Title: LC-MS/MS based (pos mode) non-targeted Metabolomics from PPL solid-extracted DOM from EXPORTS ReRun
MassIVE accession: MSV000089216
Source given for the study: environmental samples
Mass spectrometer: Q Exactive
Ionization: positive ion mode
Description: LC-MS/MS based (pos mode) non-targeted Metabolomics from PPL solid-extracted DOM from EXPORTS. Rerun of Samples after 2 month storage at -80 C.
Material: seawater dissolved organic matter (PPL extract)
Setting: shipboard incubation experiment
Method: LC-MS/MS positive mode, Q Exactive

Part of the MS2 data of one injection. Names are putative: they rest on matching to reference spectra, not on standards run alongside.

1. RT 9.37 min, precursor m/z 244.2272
- large (over 15%): 62.0607 [C2H8NO+]
- small (up to 15%): 57.0705 [C4H9+]	71.0862 [C5H11+]	85.1014 [C6H13+]	95.0858 [C7H11+]	109.1012	226.2154	227.2002 [C14H27O2+ (loss of NH3)]	244.2269 [C14H30NO2+ precursor]
-> [M+H]+ of C14H29NO2: N-lauroylethanolamine, CCCCCCCCCCCC(=O)NCCO, or an isomer much like it. Likely class: Organonitrogen compounds.
Ranked candidates for C14H29NO2 [M+H]+: 0.93 N-lauroylethanolamine, CCCCCCCCCCCC(=O)NCCO; 0.07 other

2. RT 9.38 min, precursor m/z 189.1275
- large (over 15%): 156.0935 [C12H12+•]	171.1169 [C13H15+ (loss of H2O)]	189.1275 [C13H17O+ precursor]
- small (up to 15%): 69.0341 [C4H5O+]	69.0702 [C5H9+]	81.0706 [C6H9+]	91.0548 [C7H7+ (loss of C6H10O)]	93.0705 [C7H9+ (loss of C6H8O)]	95.0862 [C7H11+ (loss of C6H6O)]	105.0700 [C8H9+ (loss of C5H8O)]	107.0859 [C8H11+ (loss of C5H6O)]	119.0855 [C9H11+ (loss of C4H6O)]	120.9658	121.1004	131.0862 [C10H11+ (loss of C3H6O)]	133.0649 [C9H9O+ (loss of C4H8)]	133.1011 [C10H13+ (loss of C3H4O)]	143.0851 [C11H11+ (loss of C2H6O)]	145.1018 [C11H13+ (loss of C2H4O)]	147.0805 [C10H11O+ (loss of C3H6)]	147.1173 [C11H15+ (loss of C2H2O)]	159.1170 [C12H15+ (loss of CH2O)]	161.0588	161.0965 [C11H13O+ (loss of C2H4)]	161.1328 [C12H17+ (loss of CO)]	166.9427	174.1040 [C12H14O+•]
-> Ion formula C13H17O+; adduct and structure open.

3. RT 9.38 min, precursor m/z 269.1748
- large (over 15%): 57.0706 [C4H9+]	109.1015 [C8H13+]	139.0754 [C8H11O2+]	149.1325 [C11H17+]	151.1482 [C11H19+]	195.1379 [C12H19O2+ (loss of C3H6O2)]
- small (up to 15%): 73.0654 [C4H9O+]	83.0861 [C6H11+]	95.0860 [C7H11+]	107.0859 [C8H11+]	111.0808 [C7H11O+]	123.1171	125.0963 [C8H13O+]	135.0805 [C9H11O+]	137.0962 [C9H13O+]	153.0910	167.1431 [C11H19O+]	175.1481 [C13H19+ (loss of C2H6O4)]	191.1430 [C13H19O+ (loss of C2H6O3)]	193.1588 [C13H21O+ (loss of C2H4O3)]	269.1747 [C15H25O4+ precursor]
-> Ion C15H25O4+, likely [M+H]+ of C15H24O4; structure open.

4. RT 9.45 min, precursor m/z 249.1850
- large (over 15%): 59.0499 [C3H7O+]	69.0706 [C5H9+]	81.0705 [C6H9+]	95.0860 [C7H11+]	107.0858 [C8H11+]	121.1014 [C9H13+]	133.1012 [C10H13+]	147.1168 [C11H15+]	161.1323 [C12H17+ (loss of C4H8O2)]	163.1483 [C12H19+ (loss of C4H6O2)]	165.1276 [C11H17O+ (loss of C5H8O)]	173.1327 [C13H17+ (loss of C3H8O2)]	177.1638 [C13H21+ (loss of C3H4O2)]	189.1638 [C14H21+ (loss of C2H4O2)]	203.1793 [C15H23+ (loss of CH2O2)]	213.1638 [C16H21+ (loss of 2 H2O)]	231.1745 [C16H23O+ (loss of H2O)]	249.1849 [C16H25O2+ precursor]
- small (up to 15%): 93.0700 [C7H9+]	109.1014 [C8H13+]	119.0858 [C9H11+]	123.1166 [C9H15+]	135.1169 [C10H15+]	145.1009 [C11H13+]	149.1330 [C11H17+]	171.1167 [C13H15+ (loss of C3H10O2)]	207.1739 [C14H23O+ (loss of C2H2O)]	221.1902 [C15H25O+ (loss of CO)]
-> Ion formula C16H25O2+; adduct and structure open.

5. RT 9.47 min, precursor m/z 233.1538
- large (over 15%): 111.0444 [C6H7O2+]	149.0959 [C10H13O+ (loss of C5H8O)]	233.1536 [C15H21O2+ precursor]
- small (up to 15%): 69.0703	80.9483	93.0700 [C7H9+]	95.0857	107.0859 [C8H11+]	119.0857 [C9H11+]	121.1014 [C9H13+]	129.0546	131.0854	133.1013 [C10H13+]	145.1013 [C11H13+ (loss of C4H8O2)]	147.1168	151.0755 [C9H11O2+ (loss of C6H10)]	159.1167 [C12H15+ (loss of C3H6O2)]	163.1115 [C11H15O+ (loss of C4H6O)]	173.0959 [C12H13O+ (loss of C3H8O)]	173.1324 [C13H17+ (loss of C2H4O2)]	177.0909	187.1479 [C14H19+ (loss of CH2O2)]	205.1590 [C14H21O+ (loss of CO)]	209.9802	215.1425
-> Ion formula C15H21O2+; adduct and structure open.

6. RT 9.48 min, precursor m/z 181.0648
- large (over 15%): 153.0699 [C12H9+ (loss of CO)]	181.0648 [C13H9O+ precursor]
- small (up to 15%): 116.9724	152.0621 [C12H8+•]
-> Ion formula C13H9O+; adduct and structure open.

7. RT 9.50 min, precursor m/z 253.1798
- large (over 15%): 57.0706 [C4H9+]	97.0288 [C5H5O2+]	141.0546 [C7H9O3+]	179.1067 [C11H15O2+ (loss of C4H10O)]	197.1172 [C11H17O3+ (loss of C4H8)]
- small (up to 15%): 81.0341	95.0496 [C6H7O+]	99.0445 [C5H7O2+]	105.0339 [C7H5O+]	123.0442 [C7H7O2+]	137.0963	151.1118 [C10H15O+]	253.1799 [C15H25O3+ precursor]
-> Ion C15H25O3+, likely [M+H]+ of C15H24O3; structure open.
Ranked candidates for C15H24O3 [M+H]+: 0.09 5,7-ditert-butyl-8-oxabicyclo[3.2.1]octane-3,6-dione, CC(C)(C)C1C(=O)C2(C(C)(C)C)CC(=O)CC1O2; 0.04 CC(C)(C)CC(=O)C=CC=CC(=O)OC(C)(C)C (in silico); 0.87 other

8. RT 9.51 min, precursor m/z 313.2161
- large (over 15%): 105.0339 [C7H5O+]	169.1007 [C13H13+]	267.2107 [C20H27+ (loss of CH2O2)]	268.2641
- small (up to 15%): 57.0705 [C4H9+]	69.0704 [C5H9+]	81.0704 [C6H9+]	93.0702 [C7H9+]	95.0860 [C7H11+]	109.0648 [C7H9O+]	109.1012 [C8H13+]	119.0855 [C9H11+]	121.1011 [C9H13+]	131.0851 [C10H11+]	143.0859 [C11H11+]	145.1010 [C11H13+]	147.1172 [C11H15+]	157.1012 [C12H13+]	159.1174 [C12H15+]	171.1168 [C13H15+]	183.1176 [C14H15+]	197.1315	211.1090	211.1476	225.1631	295.1675	303.3320	308.9009
-> Ion formula C21H29O2+; adduct and structure open.

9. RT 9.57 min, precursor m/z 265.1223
- large (over 15%): 209.0600 [C14H9O2+ (loss of C4H8)]	237.0912 [C16H13O2+ (loss of C2H4)]	265.1222 [C18H17O2+ precursor]
- small (up to 15%): 57.0706 [C4H9+]	69.0705 [C5H9+]	81.0706 [C6H9+]	93.0700 [C7H9+]	95.0856 [C7H11+]	97.0648 [C6H9O+]	111.0443 [C6H7O2+]	123.1171	191.1069	218.0719	219.0801 [C16H11O+ (loss of C2H6O)]	221.0608 [C15H9O2+ (loss of C3H8)]	236.0840	247.1102	249.0908 [C17H13O2+ (loss of CH4)]	250.0993
-> Ion formula C18H17O2+; adduct and structure open.

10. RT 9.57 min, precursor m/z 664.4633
- large (over 15%): 74.0970	87.0445 [C4H7O2+]	89.0603 [C4H9O2+]	133.0860 [C6H13O3+]
- small (up to 15%): 54.0048	57.0706 [C4H9+]	120.0133	131.0702 [C6H11O3+]	132.9176	177.1118 [C8H17O4+]	240.7665	329.2454	329.2892	330.2969	361.2307	431.1171
-> Ion formula C34H66NO11+; adduct and structure open. Likely class: Benzene and substituted derivatives.

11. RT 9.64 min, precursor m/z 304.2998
- large (over 15%): 58.0658 [C3H8N+]	91.0546 [C7H7+]	212.2376 [C14H30N+ (loss of C7H8)]	217.7763	304.2998 [C21H38N+ precursor]
- small (up to 15%): 53.9866	57.0707	80.0500 [C5H6N+]	93.0999	101.9792	119.9502	185.1575	214.1629	217.7509
-> [M]+ of C21H38N: Benzododecinium, CCCCCCCCCCCC[N+](C)(C)Cc1ccccc1, or an isomer much like it. Likely class: Benzene and substituted derivatives.
Ranked candidates for C21H38N [M]+: 0.94 Benzododecinium, CCCCCCCCCCCC[N+](C)(C)Cc1ccccc1; 0.06 other

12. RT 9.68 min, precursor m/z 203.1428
- large (over 15%): 69.0705 [C5H9+]	95.0495 [C6H7O+]	105.0703 [C8H9+ (loss of C6H10O)]	119.0858 [C9H11+ (loss of C5H8O)]	133.1012 [C10H13+ (loss of C4H6O)]	143.0856 [C11H11+ (loss of C3H8O)]	145.1012 [C11H13+ (loss of C3H6O)]	157.1012 [C12H13+ (loss of C2H6O)]	159.1170 [C12H15+ (loss of C2H4O)]	170.1091 [C13H14+•]	185.1325 [C14H17+ (loss of H2O)]	203.1430 [C14H19O+ precursor]
- small (up to 15%): 57.0706 [C4H9+]	81.0705 [C6H9+]	93.0703 [C7H9+]	95.0858 [C7H11+]	97.0652 [C6H9O+]	107.0859 [C8H11+ (loss of C6H8O)]	109.0650 [C7H9O+ (loss of C7H10)]	121.1018 [C9H13+ (loss of C5H6O)]	131.0857 [C10H11+ (loss of C4H8O)]	142.0778 [C11H10+•]	147.0440	147.0806 [C10H11O+ (loss of C4H8)]	147.1169 [C11H15+ (loss of C3H4O)]	161.0963 [C11H13O+ (loss of C3H6)]	173.1323 [C13H17+ (loss of CH2O)]	175.1486 [C13H19+ (loss of CO)]
-> Ion formula C14H19O+; adduct and structure open.

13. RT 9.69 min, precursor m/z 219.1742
- large (over 15%): 219.1739 [C15H23O+ precursor]
- small (up to 15%): 57.0706 [C4H9+]	69.0703 [C5H9+]	81.0706 [C6H9+]	83.0858 [C6H11+]	91.0542 [C7H7+]	95.0857 [C7H11+]	105.0700 [C8H9+]	107.0856 [C8H11+]	119.0854 [C9H11+]	121.1009 [C9H13+ (loss of C6H10O)]	123.0804 [C8H11O+ (loss of C7H12)]	131.0857 [C10H11+ (loss of C5H12O)]	133.1009 [C10H13+ (loss of C5H10O)]	145.1010 [C11H13+ (loss of C4H10O)]	147.1176 [C11H15+ (loss of C4H8O)]	149.0961 [C10H13O+ (loss of C5H10)]	159.1163 [C12H15+ (loss of C3H8O)]	161.0953	161.1314	163.0759	163.1112 [C11H15O+ (loss of C4H8)]	173.1321 [C13H17+ (loss of C2H6O)]	175.1478 [C13H19+ (loss of C2H4O)]	177.1280 [C12H17O+ (loss of C3H6)]	201.1271	201.1631	203.1433 [C14H19O+ (loss of CH4)]
-> Ion formula C15H23O+; adduct and structure open.

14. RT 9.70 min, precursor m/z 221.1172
- large (over 15%): 57.0706 [C4H9+]	147.0441 [C9H7O2+ (loss of C4H10O)]	165.0546 [C9H9O3+ (loss of C4H8)]
- small (up to 15%): 119.0494 [C8H7O+]	203.1064 [C13H15O2+ (loss of H2O)]
-> Ion C13H17O3+, likely [M+H]+ of C13H16O3; structure open. Likely class: Cinnamic acids and derivatives.
Ranked candidates for C13H16O3 [M+H]+: 0.47 3-(3-tert-butyl-4-hydroxyphenyl)prop-2-enoic acid, CC(C)(C)c1cc(C=CC(=O)O)ccc1O; 0.06 3-(4-butoxyphenyl)prop-2-enoic acid, CCCCOc1ccc(C=CC(=O)O)cc1; 0.05 3-(5-tert-butyl-2-hydroxyphenyl)prop-2-enoic acid, CC(C)(C)c1ccc(O)c(C=CC(=O)O)c1; 0.04 3-[4-(2-methylpropoxy)phenyl]prop-2-enoic acid, CC(C)COc1ccc(C=CC(=O)O)cc1; 0.38 other

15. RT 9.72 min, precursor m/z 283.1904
- large (over 15%): 57.0706 [C4H9+]	109.1015 [C8H13+]	139.0754 [C8H11O2+]	149.1325 [C11H17+]	151.1481 [C11H19+]	195.1379 [C12H19O2+ (loss of C4H8O2)]
- small (up to 15%): 59.0499	83.0862	87.0810 [C5H11O+]	95.0859 [C7H11+]	107.0858 [C8H11+]	111.0807 [C7H11O+]	125.0963 [C8H13O+]	135.0805 [C9H11O+]	137.0960 [C9H13O+]	153.0911 [C9H13O2+]	167.1430 [C11H19O+]	175.1480 [C13H19+]	191.1430 [C13H19O+ (loss of C3H8O3)]	193.1587 [C13H21O+ (loss of C3H6O3)]
-> Ion C16H27O4+, likely [M+H]+ of C16H26O4; structure open.

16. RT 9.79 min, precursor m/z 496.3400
- large (over 15%): 74.0970 [C4H12N+]	86.0970 [C5H12N+]	104.1074 [C5H14NO+]	184.0735 [C5H15NO4P+]
- small (up to 15%): 54.0851	57.0706 [C4H9+]	60.0814 [C3H10N+]	124.9998 [C2H6O4P+]
-> Level 3: LPC 16:0 | C24H50NO7P | [M+H]+.

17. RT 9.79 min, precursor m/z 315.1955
- large (over 15%): 187.1116 [C13H15O+]	315.1951 [C20H27O3+ precursor]
- small (up to 15%): 131.0855 [C10H11+]	145.0645 [C10H9O+]	147.0805 [C10H11O+]	171.0807 [C12H11O+]	199.1116 [C14H15O+]	209.1321 [C16H17+]	213.1272 [C15H17O+]	227.1428 [C16H19O+ (loss of C4H8O2)]	269.1898 [C19H25O+ (loss of CH2O2)]
-> C20H26O3, seen as [M+H]+. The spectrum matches 1,4a-dimethyl-9-oxo-7-propan-2-yl-3,4,10,10a-tetrahydro-2H-phenanthrene-1-carboxylic acid, CC(C)c1ccc2c(c1)C(=O)CC1C(C)(C(=O)O)CCCC21C (MSI level 2). Class: Lipids and lipid-like molecules / Prenol lipids.

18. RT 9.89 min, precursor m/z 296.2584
- large (over 15%): 57.0706 [C4H9+]	67.0550 [C5H7+]	69.0703 [C5H9+]	81.0704 [C6H9+]	83.0859 [C6H11+]	95.0860 [C7H11+]	109.1016 [C8H13+]	121.1011 [C9H13+]	127.1118 [C8H15O+]	135.1172 [C10H15+]	169.1224 [C10H17O2+]	279.2316 [C18H31O2+ (loss of NH3)]
- small (up to 15%): 55.0548 [C4H7+]	79.0547 [C6H7+]	93.0700 [C7H9+]	97.0649 [C6H9O+]	97.1011 [C7H13+]	107.0858 [C8H11+]	119.0856 [C9H11+]	123.1171 [C9H15+]	145.1013 [C11H13+]	149.1328 [C11H17+]	153.1274 [C10H17O+]	170.1531	218.8690	239.7792	261.2197	279.2014
-> Ion formula C18H34NO2+; adduct and structure open.

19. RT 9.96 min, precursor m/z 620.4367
- large (over 15%): 57.0706 [C4H9+]	87.0446 [C4H7O2+]	89.0602 [C4H9O2+]	121.0650 [C8H9O+]	133.0859 [C6H13O3+]	233.1898 [C16H25O+]	277.2160 [C18H29O2+]
- small (up to 15%): 93.0703	131.0704	147.0804 [C10H11O+]	149.0961 [C10H13O+]	165.0910 [C10H13O2+]	177.1121 [C8H17O4+]	209.1172
-> Ion C32H62NO10+, likely [M+NH4]+ of C32H58O10; structure open.
Ranked candidates for C32H58O10 [M+NH4]+: 0.48 Igepal CA, CC(C)(C)CC(C)(C)c1ccc(OCCOCCOCCOCCOCCOCCOCCOCCOCCO)cc1; 0.10 CCCCCCCCc1ccc(OCCOCCOCCOCCOCCOCCOCCOCCOCCO)cc1; 0.42 other

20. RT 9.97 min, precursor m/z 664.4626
- large (over 15%): 57.0706 [C4H9+]	87.0446 [C4H7O2+]	89.0602 [C4H9O2+]	121.0650 [C8H9O+]	133.0860 [C6H13O3+]	233.1900 [C16H25O+]	277.2163 [C18H29O2+]
- small (up to 15%): 131.0708	147.0804 [C10H11O+]	149.0959 [C10H13O+]	165.0910 [C10H13O2+]	177.1119 [C8H17O4+]	209.1171 [C12H17O3+]	259.2050
-> Ion C34H66NO11+, likely [M+NH4]+ of C34H62O11; structure open.
Ranked candidates for C34H62O11 [M+NH4]+: 0.48 Oxtoxynol-10, CC(C)(C)CC(C)(C)c1ccc(OCCOCCOCCOCCOCCOCCOCCOCCOCCOCCO)cc1; 0.10 CCCCCCCCc1ccc(OCCOCCOCCOCCOCCOCCOCCOCCOCCOCCO)cc1; 0.42 other
